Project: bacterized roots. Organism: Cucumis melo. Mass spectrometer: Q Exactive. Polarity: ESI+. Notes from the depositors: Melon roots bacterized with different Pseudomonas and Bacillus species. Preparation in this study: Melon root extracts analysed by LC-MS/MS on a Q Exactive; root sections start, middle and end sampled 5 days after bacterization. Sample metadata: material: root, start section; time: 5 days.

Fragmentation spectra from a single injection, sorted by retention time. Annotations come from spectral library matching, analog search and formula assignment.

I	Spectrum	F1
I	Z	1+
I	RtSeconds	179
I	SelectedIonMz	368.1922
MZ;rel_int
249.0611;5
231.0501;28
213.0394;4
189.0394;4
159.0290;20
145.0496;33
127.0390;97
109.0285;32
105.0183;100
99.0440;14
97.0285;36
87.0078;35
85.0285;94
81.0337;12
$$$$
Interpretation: C15H30NO9+; most likely C15H26O9 as [M+NH4]+. No structure assigned. Likely class: Fatty Acyls.
Chance of each structure for C15H26O9 [M+NH4]+: CCCCCCOC1OC(COC(=O)CC(=O)O)C(O)C(O)C1O (in silico) (0.18); other (0.82)
Peak assignments: 81.0337 = C5H5O+; 85.0285 = C4H5O2+; 87.0078 = C3H3O3+; 97.0285 = C5H5O2+; 99.0440 = C5H7O2+; 105.0183 = C3H5O4+; 109.0285 = C6H5O2+; 127.0390 = C6H7O3+; 145.0496 = C6H9O4+; 159.0290 = C6H7O5+; 189.0394 = C7H9O6+

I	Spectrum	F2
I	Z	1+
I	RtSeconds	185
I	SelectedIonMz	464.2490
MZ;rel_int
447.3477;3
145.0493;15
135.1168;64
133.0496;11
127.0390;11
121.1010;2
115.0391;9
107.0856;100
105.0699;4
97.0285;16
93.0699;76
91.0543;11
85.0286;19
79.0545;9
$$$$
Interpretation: Level 3: C21H34O10 | [M+NH4]+ | CC1(C)C2CC=C(COC3OC(COC4OCC(O)(CO)C4O)C(O)C(O)C3O)C1C2 or isomer The spectrum does not separate it from [(1S,5R)-6,6-Dimethylbicyclo[3.1.1]hept-2-en-2-yl]methyl 6-O-alpha-L-arabinopyranosyl-beta-D-glucopyranoside (CC1(C)C2CC=C(COC3OC(COC4OCC(O)C(O)C4O)C(O)C(O)C3O)C1C2). Compound class: Lipids and lipid-like molecules / Prenol lipids.
Peak assignments: 79.0545 = C6H7+; 85.0286 = C4H5O2+; 91.0543 = C7H7+; 93.0699 = C7H9+; 97.0285 = C5H5O2+; 105.0699 = C8H9+; 107.0856 = C8H11+; 115.0391 = C5H7O3+; 127.0390 = C6H7O3+; 133.0496 = C5H9O4+; 135.1168 = C10H15+; 145.0493 = C6H9O4+

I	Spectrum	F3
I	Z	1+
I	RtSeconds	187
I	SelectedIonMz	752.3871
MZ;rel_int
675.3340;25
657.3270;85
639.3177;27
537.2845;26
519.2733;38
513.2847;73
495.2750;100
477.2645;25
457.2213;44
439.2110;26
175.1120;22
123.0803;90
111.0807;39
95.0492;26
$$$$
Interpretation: C38H58NO14+; most likely C38H54O14 as [M+NH4]+. No structure assigned. Likely class: Steroids and steroid derivatives.
Peak assignments: 95.0492 = C6H7O+; 111.0807 = C7H11O+; 123.0803 = C8H11O+; 175.1120 = C12H15O+; 439.2110 = C26H31O6+; 457.2213 = C26H33O7+; 495.2750 = C30H39O6+; 513.2847 = C30H41O7+; 639.3177 = C36H47O10+; 657.3270 = C36H49O11+ (C2H9NO3 lost)

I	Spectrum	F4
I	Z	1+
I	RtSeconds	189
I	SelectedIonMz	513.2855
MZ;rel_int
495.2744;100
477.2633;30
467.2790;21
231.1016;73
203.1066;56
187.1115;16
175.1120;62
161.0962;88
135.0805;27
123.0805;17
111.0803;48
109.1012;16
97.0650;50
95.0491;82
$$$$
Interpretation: The ion is C30H41O7+. Likely class: Steroids and steroid derivatives. Co-elutes with F3, which gives this ion as a fragment: possibly formed in the source.
Peak assignments: 95.0491 = C6H7O+; 97.0650 = C6H9O+; 109.1012 = C8H13+; 111.0803 = C7H11O+; 123.0805 = C8H11O+; 135.0805 = C9H11O+; 161.0962 = C11H13O+; 175.1120 = C12H15O+; 187.1115 = C13H15O+; 203.1066 = C13H15O2+; 231.1016 = C14H15O3+; 467.2790 = C29H39O5+ (CH2O2 lost); 477.2633 = C30H37O5+ (2 H2O lost); 495.2744 = C30H39O6+ (H2O lost)

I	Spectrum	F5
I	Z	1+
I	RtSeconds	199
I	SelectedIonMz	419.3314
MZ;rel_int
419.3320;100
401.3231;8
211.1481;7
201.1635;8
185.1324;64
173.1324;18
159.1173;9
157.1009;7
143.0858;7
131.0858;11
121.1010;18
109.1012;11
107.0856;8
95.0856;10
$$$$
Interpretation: The ion is C30H43O+. Likely class: Prenol lipids.
Peak assignments: 95.0856 = C7H11+; 107.0856 = C8H11+; 109.1012 = C8H13+; 121.1010 = C9H13+; 131.0858 = C10H11+; 143.0858 = C11H11+; 157.1009 = C12H13+; 159.1173 = C12H15+; 173.1324 = C13H17+; 185.1324 = C14H17+; 201.1635 = C15H21+; 211.1481 = C16H19+; 419.3320 = C30H43O+ precursor

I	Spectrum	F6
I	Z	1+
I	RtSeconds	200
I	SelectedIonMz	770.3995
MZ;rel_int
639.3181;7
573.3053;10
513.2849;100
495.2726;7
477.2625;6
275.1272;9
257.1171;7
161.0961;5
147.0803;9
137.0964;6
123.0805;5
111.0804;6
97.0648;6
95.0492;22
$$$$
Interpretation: C38H60NO15+; most likely C38H56O15 as [M+NH4]+. No structure assigned.
Peak assignments: 95.0492 = C6H7O+; 97.0648 = C6H9O+; 111.0804 = C7H11O+; 123.0805 = C8H11O+; 137.0964 = C9H13O+; 147.0803 = C10H11O+; 161.0961 = C11H13O+; 257.1171 = C16H17O3+; 275.1272 = C16H19O4+; 513.2849 = C30H41O7+; 573.3053 = C32H45O9+; 639.3181 = C36H47O10+

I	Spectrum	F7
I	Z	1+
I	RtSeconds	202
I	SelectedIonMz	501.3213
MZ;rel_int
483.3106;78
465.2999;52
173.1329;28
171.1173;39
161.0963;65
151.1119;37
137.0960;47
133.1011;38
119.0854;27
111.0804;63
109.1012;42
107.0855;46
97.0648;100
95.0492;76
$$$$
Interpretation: Level 3: related to the [M+H-H2O]+ ion of 3-Epi-Isocucurbitacin D, CC(C)(O)C=CC(=O)C(C)(O)C1C(O)CC2(C)C3CC=C4C(CC(=O)C(O)C4(C)C)C3(C)C(=O)CC12C, with +H2 (+2.0157 Da). That gives C30H45O6+. The link is tentative.
Peak assignments: 95.0492 = C6H7O+; 97.0648 = C6H9O+; 107.0855 = C8H11+; 109.1012 = C8H13+; 111.0804 = C7H11O+; 119.0854 = C9H11+; 133.1011 = C10H13+; 137.0960 = C9H13O+; 151.1119 = C10H15O+; 161.0963 = C11H13O+; 171.1173 = C13H15+; 173.1329 = C13H17+; 465.2999 = C30H41O4+ (2 H2O lost); 483.3106 = C30H43O5+ (H2O lost)

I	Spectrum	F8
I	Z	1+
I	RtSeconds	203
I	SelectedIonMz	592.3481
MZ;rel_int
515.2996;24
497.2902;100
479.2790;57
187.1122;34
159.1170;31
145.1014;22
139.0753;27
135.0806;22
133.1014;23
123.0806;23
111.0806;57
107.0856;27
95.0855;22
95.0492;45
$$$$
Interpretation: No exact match. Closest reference: Cucurbitacin q1, CC(=O)OC(C)(C)C=CC(=O)C(C)(O)C1C(O)CC2(C)C3CC=C4C(CC(O)C(O)C4(C)C)C3(C)C(=O)CC12C ([M+NH4]+ 578.3687), shifted by +13.9793 (+O -H2). Ion C32H50NO9+, neutral C32H46O9. The formula is firmer than the structure.
Peak assignments: 95.0492 = C6H7O+; 95.0855 = C7H11+; 107.0856 = C8H11+; 111.0806 = C7H11O+; 123.0806 = C8H11O+; 133.1014 = C10H13+; 135.0806 = C9H11O+; 139.0753 = C8H11O2+; 145.1014 = C11H13+; 159.1170 = C12H15+; 187.1122 = C13H15O+; 479.2790 = C30H39O5+; 497.2902 = C30H41O6+ (C2H9NO3 lost); 515.2996 = C30H43O7+ (C2H7NO2 lost)

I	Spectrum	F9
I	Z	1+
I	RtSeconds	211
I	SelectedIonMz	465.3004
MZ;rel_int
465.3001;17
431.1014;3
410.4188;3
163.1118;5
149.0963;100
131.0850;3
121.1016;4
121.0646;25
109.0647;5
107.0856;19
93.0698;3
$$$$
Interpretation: Tentative composition C30H41O4+. Possibly formed in the source.
Peak assignments: 107.0856 = C8H11+; 109.0647 = C7H9O+; 121.0646 = C8H9O+; 121.1016 = C9H13+; 149.0963 = C10H13O+; 163.1118 = C11H15O+; 465.3001 = C30H41O4+ precursor

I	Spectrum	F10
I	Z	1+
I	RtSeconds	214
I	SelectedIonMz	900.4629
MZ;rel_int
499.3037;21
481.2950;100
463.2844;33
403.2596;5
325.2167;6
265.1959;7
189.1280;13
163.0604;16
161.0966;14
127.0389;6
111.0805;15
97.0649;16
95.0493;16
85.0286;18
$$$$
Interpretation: C44H70NO18+; most likely C44H66O18 as [M+NH4]+. No structure assigned. Likely class: Steroids and steroid derivatives.
Chance of each structure for C44H66O18 [M+NH4]+: CC(=O)OC(C)(C)C=CC(=O)C(C)(O)C1C(O)CC2(C)C3CC=C4C(CC(OC5OC(CO)C(O)C(O)C5OC5OC(CO)C(O)C(O)C5O)C(=O)C4(C)C)C3(C)C(=O)CC12C (in silico) (0.06); CC(=O)OC(C)(C)C=CC(=O)C(C)(O)C1C(O)CC2(C)C3CC=C4C(CC(OC5OC(CO)C(OC6OC(CO)C(O)C(O)C6O)C(O)C5O)C(=O)C4(C)C)C3(C)C(=O)CC12C (in silico) (0.04); other (0.90)
Peak assignments: 85.0286 = C4H5O2+; 95.0493 = C6H7O+; 97.0649 = C6H9O+; 111.0805 = C7H11O+; 127.0389 = C6H7O3+; 161.0966 = C11H13O+; 163.0604 = C6H11O5+; 189.1280 = C13H17O+; 265.1959 = C20H25+; 325.2167 = C22H29O2+; 463.2844 = C30H39O4+; 481.2950 = C30H41O5+; 499.3037 = C30H43O6+

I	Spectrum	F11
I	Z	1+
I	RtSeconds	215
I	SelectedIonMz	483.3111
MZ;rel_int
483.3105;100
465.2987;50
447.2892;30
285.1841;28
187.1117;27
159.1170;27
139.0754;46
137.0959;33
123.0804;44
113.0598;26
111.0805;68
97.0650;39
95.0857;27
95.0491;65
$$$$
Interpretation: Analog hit: Cucurbitacin D | CC(C)(O)C=CC(=O)C(C)(O)C1C(O)CC2(C)C3CC=C4C(CC(O)C(=O)C4(C)C)C3(C)C(=O)CC12C | [M+H]+ | delta -34.0055 | -H2O2. Likely C30H42O5, observed as [M+H]+. The formula is firmer than the structure.
Peak assignments: 95.0491 = C6H7O+; 95.0857 = C7H11+; 97.0650 = C6H9O+; 111.0805 = C7H11O+; 113.0598 = C6H9O2+; 123.0804 = C8H11O+; 137.0959 = C9H13O+; 139.0754 = C8H11O2+; 159.1170 = C12H15+; 187.1117 = C13H15O+; 447.2892 = C30H39O3+ (2 H2O lost); 465.2987 = C30H41O4+ (H2O lost); 483.3105 = C30H43O5+ precursor

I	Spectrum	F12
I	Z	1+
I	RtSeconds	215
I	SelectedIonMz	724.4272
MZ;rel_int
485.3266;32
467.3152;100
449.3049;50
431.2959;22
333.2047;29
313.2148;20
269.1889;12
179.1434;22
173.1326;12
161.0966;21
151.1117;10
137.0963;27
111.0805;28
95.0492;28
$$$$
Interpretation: C38H62NO12+; most likely C38H58O12 as [M+NH4]+. No structure assigned. Likely class: Steroids and steroid derivatives.
Chance of each structure for C38H58O12 [M+NH4]+: CC(=O)OC(C)(C)C=CC(=O)C(C)(O)C1CCC2(C)C3CC=C4C(CC(OC5OC(CO)C(O)C(O)C5O)C(O)C4(C)C)C3(C)C(=O)CC12C (0.07); CC(=O)OC(C)(C)C=CC(=O)C(C)(O)C1C(O)CC2(C)C3CC=C4C(CC(OC5OC(CO)C(O)C(O)C5O)C(=O)C4(C)C)C3(C)CCC12C (in silico) (0.04); CC(=O)OC(C)(C)C=CC(=O)C(C)(O)C1C(O)CC2(C)C3CC=C4C(CCC(OC5OC(CO)C(O)C(O)C5O)C4(C)C)C3(C)C(=O)CC12C (in silico) (0.03); other (0.86)
Peak assignments: 95.0492 = C6H7O+; 111.0805 = C7H11O+; 137.0963 = C9H13O+; 151.1117 = C10H15O+; 161.0966 = C11H13O+; 173.1326 = C13H17+; 179.1434 = C12H19O+; 467.3152 = C30H43O4+; 485.3266 = C30H45O5+

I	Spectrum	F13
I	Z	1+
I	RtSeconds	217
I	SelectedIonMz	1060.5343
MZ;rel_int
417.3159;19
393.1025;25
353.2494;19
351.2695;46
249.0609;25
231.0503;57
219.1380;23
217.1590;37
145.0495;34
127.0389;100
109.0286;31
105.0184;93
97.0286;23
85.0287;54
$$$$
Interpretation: C51H82NO22+; most likely C51H78O22 as [M+NH4]+. No structure assigned.
Peak assignments: 85.0287 = C4H5O2+; 97.0286 = C5H5O2+; 105.0184 = C3H5O4+; 109.0286 = C6H5O2+; 127.0389 = C6H7O3+; 145.0495 = C6H9O4+; 217.1590 = C15H21O+; 219.1380 = C14H19O2+; 231.0503 = C9H11O7+; 249.0609 = C9H13O8+; 351.2695 = C25H35O+; 393.1025 = C15H21O12+; 417.3159 = C30H41O+

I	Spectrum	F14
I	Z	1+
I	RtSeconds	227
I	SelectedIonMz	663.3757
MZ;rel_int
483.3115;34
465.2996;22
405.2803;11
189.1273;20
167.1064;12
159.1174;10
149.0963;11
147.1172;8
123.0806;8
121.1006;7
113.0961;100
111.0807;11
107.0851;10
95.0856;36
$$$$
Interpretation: The ion is C36H55O11+. Likely class: Steroids and steroid derivatives.
Peak assignments: 95.0856 = C7H11+; 107.0851 = C8H11+; 111.0807 = C7H11O+; 113.0961 = C7H13O+; 121.1006 = C9H13+; 123.0806 = C8H11O+; 147.1172 = C11H15+; 149.0963 = C10H13O+; 159.1174 = C12H15+; 167.1064 = C10H15O2+; 189.1273 = C13H17O+; 405.2803 = C28H37O2+; 465.2996 = C30H41O4+; 483.3115 = C30H43O5+

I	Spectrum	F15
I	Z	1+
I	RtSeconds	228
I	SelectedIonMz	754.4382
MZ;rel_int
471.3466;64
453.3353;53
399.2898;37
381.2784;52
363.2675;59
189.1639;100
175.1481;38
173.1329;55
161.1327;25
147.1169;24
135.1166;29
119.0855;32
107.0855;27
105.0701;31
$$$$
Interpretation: C39H64NO13+; most likely C39H60O13 as [M+NH4]+. No structure assigned.
Peak assignments: 105.0701 = C8H9+; 107.0855 = C8H11+; 119.0855 = C9H11+; 135.1166 = C10H15+; 147.1169 = C11H15+; 161.1327 = C12H17+; 173.1329 = C13H17+; 175.1481 = C13H19+; 189.1639 = C14H21+; 363.2675 = C26H35O+; 381.2784 = C26H37O2+; 399.2898 = C26H39O3+; 453.3353 = C30H45O3+; 471.3466 = C30H47O4+

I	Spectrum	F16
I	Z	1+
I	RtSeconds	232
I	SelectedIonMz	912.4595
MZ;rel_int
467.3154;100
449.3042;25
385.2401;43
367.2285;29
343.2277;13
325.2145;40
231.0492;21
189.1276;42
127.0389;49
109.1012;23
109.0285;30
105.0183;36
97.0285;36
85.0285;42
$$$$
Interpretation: The ion is C45H70NO18+. Likely class: Steroids and steroid derivatives.
Peak assignments: 85.0285 = C4H5O2+; 97.0285 = C5H5O2+; 105.0183 = C3H5O4+; 109.0285 = C6H5O2+; 109.1012 = C8H13+; 127.0389 = C6H7O3+; 189.1276 = C13H17O+; 231.0492 = C9H11O7+; 343.2277 = C22H31O3+; 367.2285 = C27H29N+•; 385.2401 = C27H31NO+•; 449.3042 = C30H41O3+; 467.3154 = C30H43O4+

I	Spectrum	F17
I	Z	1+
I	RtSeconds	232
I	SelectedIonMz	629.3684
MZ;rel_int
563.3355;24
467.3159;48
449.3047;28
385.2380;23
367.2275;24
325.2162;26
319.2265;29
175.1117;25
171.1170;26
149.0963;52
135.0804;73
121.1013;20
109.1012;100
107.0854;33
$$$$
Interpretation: Tentative composition C36H53O9+.
Peak assignments: 107.0854 = C8H11+; 109.1012 = C8H13+; 121.1013 = C9H13+; 135.0804 = C9H11O+; 149.0963 = C10H13O+; 171.1170 = C13H15+; 175.1117 = C12H15O+; 319.2265 = C20H31O3+; 325.2162 = C22H29O2+; 367.2275 = C24H31O3+; 385.2380 = C24H33O4+; 449.3047 = C30H41O3+; 467.3159 = C30H43O4+; 563.3355 = C35H47O6+ (CH6O3 lost)

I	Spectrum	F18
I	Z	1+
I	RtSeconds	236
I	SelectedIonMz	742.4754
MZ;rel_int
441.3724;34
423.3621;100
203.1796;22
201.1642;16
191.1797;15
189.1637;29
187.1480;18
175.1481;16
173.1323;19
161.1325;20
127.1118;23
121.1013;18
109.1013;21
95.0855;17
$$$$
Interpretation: C39H68NO12+; most likely C39H64O12 as [M+NH4]+. No structure assigned.
Peak assignments: 95.0855 = C7H11+; 109.1013 = C8H13+; 121.1013 = C9H13+; 127.1118 = C8H15O+; 161.1325 = C12H17+; 173.1323 = C13H17+; 175.1481 = C13H19+; 187.1480 = C14H19+; 189.1637 = C14H21+; 191.1797 = C14H23+; 201.1642 = C15H21+; 203.1796 = C15H23+; 423.3621 = C30H47O+; 441.3724 = C30H49O2+

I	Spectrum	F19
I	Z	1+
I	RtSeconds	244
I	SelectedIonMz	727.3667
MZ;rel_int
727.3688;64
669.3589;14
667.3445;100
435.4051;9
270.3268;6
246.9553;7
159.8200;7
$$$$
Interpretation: The ion is C38H56NaO12+.
Chance of each structure for C38H56O12 [M+Na]+: CC(=O)OC1CC23CC24CCC(OC2OC(CO)C(O)C(O)C2O)C(C)(C)C4CC=C3C2(C)CC3(O)OC(C(=O)C4OC4(C)C)C(C)C3C12C (0.22); CC(=O)OC1CC23CC24CCC(OC2OC(C(O)CO)C(O)C2O)C(C)(C)C4CC=C3C2(C)C1(C)CC1C(C)C(C(=O)C3OC3(C)C)OC12O (0.03); other (0.75)
Peak assignments: 667.3445 = C36H52NaO10+ (C2H4O2 lost); 669.3589 = C36H54NaO10+ (C2H2O2 lost); 727.3688 = C38H56NaO12+ precursor

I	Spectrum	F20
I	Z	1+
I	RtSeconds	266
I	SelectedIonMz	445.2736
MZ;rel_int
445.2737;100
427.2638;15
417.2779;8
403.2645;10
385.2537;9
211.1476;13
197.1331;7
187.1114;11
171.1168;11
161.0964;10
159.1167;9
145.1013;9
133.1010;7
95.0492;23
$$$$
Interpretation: Tentative composition C30H37O3+. Another ion of the same compound would help confirm this.
Peak assignments: 95.0492 = C6H7O+; 133.1010 = C10H13+; 145.1013 = C11H13+; 159.1167 = C12H15+; 161.0964 = C11H13O+; 171.1168 = C13H15+; 187.1114 = C13H15O+; 197.1331 = C15H17+; 211.1476 = C16H19+; 385.2537 = C28H33O+ (C2H4O2 lost); 403.2645 = C28H35O2+ (C2H2O lost); 417.2779 = C29H37O2+ (CO lost); 427.2638 = C30H35O2+ (H2O lost); 445.2737 = C30H37O3+ precursor

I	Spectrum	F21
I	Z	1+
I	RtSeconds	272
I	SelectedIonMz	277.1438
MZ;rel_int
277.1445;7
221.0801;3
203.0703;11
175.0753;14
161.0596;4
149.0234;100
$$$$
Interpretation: C16H21O4+; most likely C16H20O4 as [M+H]+. No structure assigned.
Peak assignments: 149.0234 = C8H5O3+; 161.0596 = C10H9O2+; 175.0753 = C11H11O2+; 203.0703 = C12H11O3+ (C4H10O lost); 277.1445 = C16H21O4+ precursor

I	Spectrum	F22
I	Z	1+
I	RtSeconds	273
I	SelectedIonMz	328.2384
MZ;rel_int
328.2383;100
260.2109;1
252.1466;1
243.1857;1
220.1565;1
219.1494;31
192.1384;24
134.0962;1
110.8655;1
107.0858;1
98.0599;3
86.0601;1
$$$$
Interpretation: Formula C20H29N3O ([M+H]+), rings plus double bonds: 8. No structure assigned.
Peak assignments: 98.0599 = C5H8NO+; 192.1384 = C12H18NO+; 219.1494 = C13H19N2O+; 328.2383 = C20H30N3O+ precursor

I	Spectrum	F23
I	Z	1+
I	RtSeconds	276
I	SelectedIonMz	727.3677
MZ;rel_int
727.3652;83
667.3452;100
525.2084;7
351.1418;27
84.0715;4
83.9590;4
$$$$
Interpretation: The ion is C38H56NaO12+.
Chance of each structure for C38H56O12 [M+Na]+: CC(=O)OC1CC23CC24CCC(OC2OC(CO)C(O)C(O)C2O)C(C)(C)C4CC=C3C2(C)CC3(O)OC(C(=O)C4OC4(C)C)C(C)C3C12C (0.24); CC(=O)OC1CC23CC24CCC(OC2OC(C(O)CO)C(O)C2O)C(C)(C)C4CC=C3C2(C)C1(C)CC1C(C)C(C(=O)C3OC3(C)C)OC12O (0.04); other (0.72)
Peak assignments: 351.1418 = C16H24NaO7+; 525.2084 = C27H34NaO9+; 667.3452 = C36H52NaO10+ (C2H4O2 lost); 727.3652 = C38H56NaO12+ precursor

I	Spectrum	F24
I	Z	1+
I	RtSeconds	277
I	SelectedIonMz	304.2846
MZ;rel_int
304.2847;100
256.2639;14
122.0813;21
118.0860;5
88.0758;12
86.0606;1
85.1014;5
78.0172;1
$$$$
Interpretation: The ion is C17H38NO3+. Likely class: Organonitrogen compounds.
Peak assignments: 85.1014 = C6H13+; 86.0606 = C4H8NO+; 88.0758 = C4H10NO+; 118.0860 = C5H12NO2+; 122.0813 = C4H12NO3+; 256.2639 = C16H34NO+ (CH4O2 lost); 304.2847 = C17H38NO3+ precursor

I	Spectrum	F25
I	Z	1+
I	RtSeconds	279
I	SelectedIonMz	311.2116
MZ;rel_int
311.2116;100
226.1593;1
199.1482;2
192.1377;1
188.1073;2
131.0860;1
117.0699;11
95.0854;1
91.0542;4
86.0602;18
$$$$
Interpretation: The ion is C20H27N2O+. Likely class: Benzene and substituted derivatives.
Peak assignments: 86.0602 = C4H8NO+; 91.0542 = C7H7+; 95.0854 = C7H11+; 117.0699 = C9H9+; 188.1073 = C12H14NO+; 199.1482 = C15H19+; 226.1593 = C16H20N+ (C4H7NO lost); 311.2116 = C20H27N2O+ precursor

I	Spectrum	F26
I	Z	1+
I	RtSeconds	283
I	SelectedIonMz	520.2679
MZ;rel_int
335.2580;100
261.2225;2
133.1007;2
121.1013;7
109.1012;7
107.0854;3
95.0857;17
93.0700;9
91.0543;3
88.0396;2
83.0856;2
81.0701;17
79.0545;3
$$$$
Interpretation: The ion is C24H43NO9P+. Likely class: Glycerophospholipids.
Peak assignments: 81.0701 = C6H9+; 93.0700 = C7H9+; 95.0857 = C7H11+; 109.1012 = C8H13+; 121.1013 = C9H13+; 335.2580 = C21H35O3+

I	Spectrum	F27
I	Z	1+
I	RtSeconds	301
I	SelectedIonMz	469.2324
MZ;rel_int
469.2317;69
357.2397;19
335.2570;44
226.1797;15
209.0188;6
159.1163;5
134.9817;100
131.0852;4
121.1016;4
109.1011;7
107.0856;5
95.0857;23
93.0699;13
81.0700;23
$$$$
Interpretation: C22H39NaO7P+; most likely C22H39O7P as [M+Na]+. No structure assigned.
Peak assignments: 81.0700 = C6H9+; 93.0699 = C7H9+; 95.0857 = C7H11+; 107.0856 = C8H11+; 109.1011 = C8H13+; 121.1016 = C9H13+; 131.0852 = C10H11+; 134.9817 = CH5NaO4P+; 159.1163 = C12H15+; 209.0188 = C4H11NaO6P+; 469.2317 = C22H39NaO7P+ precursor

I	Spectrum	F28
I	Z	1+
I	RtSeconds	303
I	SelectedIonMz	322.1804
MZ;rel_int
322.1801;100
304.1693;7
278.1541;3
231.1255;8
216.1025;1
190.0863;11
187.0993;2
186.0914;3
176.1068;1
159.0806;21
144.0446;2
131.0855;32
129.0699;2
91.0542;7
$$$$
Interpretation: C21H24NO2+; most likely C21H23NO2 as [M+H]+. No structure assigned.
Peak assignments: 91.0542 = C7H7+; 129.0699 = C10H9+; 131.0855 = C10H11+; 144.0446 = C9H6NO+; 159.0806 = C11H11O+; 176.1068 = C11H14NO+; 186.0914 = C12H12NO+; 190.0863 = C11H12NO2+; 216.1025 = C13H14NO2+; 231.1255 = C14H17NO2+•; 278.1541 = C19H20NO+ (C2H4O lost); 304.1693 = C21H22NO+ (H2O lost); 322.1801 = C21H24NO2+ precursor

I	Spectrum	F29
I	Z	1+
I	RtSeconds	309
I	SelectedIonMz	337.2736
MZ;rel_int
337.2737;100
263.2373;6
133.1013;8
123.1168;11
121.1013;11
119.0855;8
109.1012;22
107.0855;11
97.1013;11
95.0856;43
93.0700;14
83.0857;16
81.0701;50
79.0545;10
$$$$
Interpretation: The ion is C21H37O3+.
Peak assignments: 79.0545 = C6H7+; 81.0701 = C6H9+; 83.0857 = C6H11+; 93.0700 = C7H9+; 95.0856 = C7H11+; 97.1013 = C7H13+; 107.0855 = C8H11+; 109.1012 = C8H13+; 119.0855 = C9H11+; 121.1013 = C9H13+; 123.1168 = C9H15+; 133.1013 = C10H13+; 263.2373 = C18H31O+ (C3H6O2 lost); 337.2737 = C21H37O3+ precursor

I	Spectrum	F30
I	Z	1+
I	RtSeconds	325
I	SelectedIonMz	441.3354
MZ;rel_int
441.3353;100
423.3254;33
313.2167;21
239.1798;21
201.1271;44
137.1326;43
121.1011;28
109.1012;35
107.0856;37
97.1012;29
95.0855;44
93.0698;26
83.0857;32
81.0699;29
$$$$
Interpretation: The ion is C29H45O3+.
Peak assignments: 81.0699 = C6H9+; 83.0857 = C6H11+; 93.0698 = C7H9+; 95.0855 = C7H11+; 97.1012 = C7H13+; 107.0856 = C8H11+; 109.1012 = C8H13+; 121.1011 = C9H13+; 137.1326 = C10H17+; 201.1271 = C14H17O+; 239.1798 = C18H23+; 313.2167 = C21H29O2+; 423.3254 = C29H43O2+ (H2O lost); 441.3353 = C29H45O3+ precursor
